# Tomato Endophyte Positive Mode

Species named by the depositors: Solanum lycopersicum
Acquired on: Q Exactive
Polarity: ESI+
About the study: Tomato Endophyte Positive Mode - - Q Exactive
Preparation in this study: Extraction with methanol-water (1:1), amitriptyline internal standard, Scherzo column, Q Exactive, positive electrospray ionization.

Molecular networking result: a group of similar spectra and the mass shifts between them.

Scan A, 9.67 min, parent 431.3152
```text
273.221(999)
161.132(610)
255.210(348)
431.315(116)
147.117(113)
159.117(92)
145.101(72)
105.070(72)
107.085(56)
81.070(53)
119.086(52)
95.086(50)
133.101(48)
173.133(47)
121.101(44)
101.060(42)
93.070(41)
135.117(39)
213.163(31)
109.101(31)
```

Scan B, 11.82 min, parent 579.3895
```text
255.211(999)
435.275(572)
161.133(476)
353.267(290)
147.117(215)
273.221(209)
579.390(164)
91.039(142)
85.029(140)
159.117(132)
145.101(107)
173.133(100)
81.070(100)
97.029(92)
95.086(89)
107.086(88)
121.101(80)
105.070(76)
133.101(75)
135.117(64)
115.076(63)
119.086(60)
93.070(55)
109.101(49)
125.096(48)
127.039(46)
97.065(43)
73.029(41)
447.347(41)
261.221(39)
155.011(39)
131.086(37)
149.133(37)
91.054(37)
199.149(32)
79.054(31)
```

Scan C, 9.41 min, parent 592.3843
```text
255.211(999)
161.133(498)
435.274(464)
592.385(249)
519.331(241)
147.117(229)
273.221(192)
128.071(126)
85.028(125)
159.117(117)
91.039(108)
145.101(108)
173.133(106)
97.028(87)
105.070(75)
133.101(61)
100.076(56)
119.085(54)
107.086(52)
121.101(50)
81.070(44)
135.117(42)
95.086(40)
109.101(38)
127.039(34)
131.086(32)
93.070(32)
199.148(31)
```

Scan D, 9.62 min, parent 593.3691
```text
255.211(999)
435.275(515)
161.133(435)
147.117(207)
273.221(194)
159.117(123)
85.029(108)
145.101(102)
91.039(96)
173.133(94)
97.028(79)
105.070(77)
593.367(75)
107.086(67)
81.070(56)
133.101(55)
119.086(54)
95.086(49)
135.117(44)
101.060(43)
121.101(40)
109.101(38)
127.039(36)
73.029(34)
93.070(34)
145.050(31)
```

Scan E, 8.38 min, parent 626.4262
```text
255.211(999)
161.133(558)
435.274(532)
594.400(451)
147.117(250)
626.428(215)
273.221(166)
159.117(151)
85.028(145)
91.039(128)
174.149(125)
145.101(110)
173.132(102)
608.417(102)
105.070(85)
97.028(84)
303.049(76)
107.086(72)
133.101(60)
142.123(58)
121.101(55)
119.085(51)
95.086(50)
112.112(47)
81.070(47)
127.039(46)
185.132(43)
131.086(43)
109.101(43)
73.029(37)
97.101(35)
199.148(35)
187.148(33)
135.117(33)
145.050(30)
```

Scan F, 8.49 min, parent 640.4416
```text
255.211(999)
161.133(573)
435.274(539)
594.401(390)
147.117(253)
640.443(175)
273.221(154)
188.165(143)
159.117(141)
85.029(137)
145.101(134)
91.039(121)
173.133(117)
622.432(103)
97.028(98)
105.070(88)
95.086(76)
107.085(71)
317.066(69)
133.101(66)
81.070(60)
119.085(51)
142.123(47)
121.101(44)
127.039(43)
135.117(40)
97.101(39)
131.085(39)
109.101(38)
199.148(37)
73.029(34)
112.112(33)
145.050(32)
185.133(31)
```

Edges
B to D: +13.980, +O -H2
B to F: +61.052, +C2H7NO
B to E: +47.037, +CH5NO
C to D: +0.985, +O -HN
A to D: +162.054, +C6H10O5

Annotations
B: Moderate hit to Timosaponin a1, CC1CCC2(OC1)OC1CC3C4CCC5CC(OC6OC(CO)C(O)C(O)C6O)CCC5(C)C4CCC3(C)C1C2C; C33H54O8 as [M+H]+. The formula is firmer than the structure. Compound class: Lipids and lipid-like molecules / Steroids and steroid derivatives.
D: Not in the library, but it fragments like Timosaponin a1 (CC1CCC2(OC1)OC1CC3C4CCC5CC(OC6OC(CO)C(O)C(O)C6O)CCC5(C)C4CCC3(C)C1C2C) offset by +13.9793 = +O -H2. 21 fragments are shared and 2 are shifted. Formula C33H52O9, [M+H]+. Likely change: CH2 oxidized to a carbonyl. The link is tentative.
F: Ion formula probably C35H62NO9+.
E: Ion C34H60NO9+, likely [M+H]+ of C34H59NO9; structure open. Likely class: Steroids and steroid derivatives.
C: Ion C33H54NO8+, likely [M+H]+ of C33H53NO8; structure open. Likely class: Steroids and steroid derivatives.
A: Ion C27H43O4+, likely [M+H]+ of C27H42O4; structure open. Likely class: Steroids and steroid derivatives.
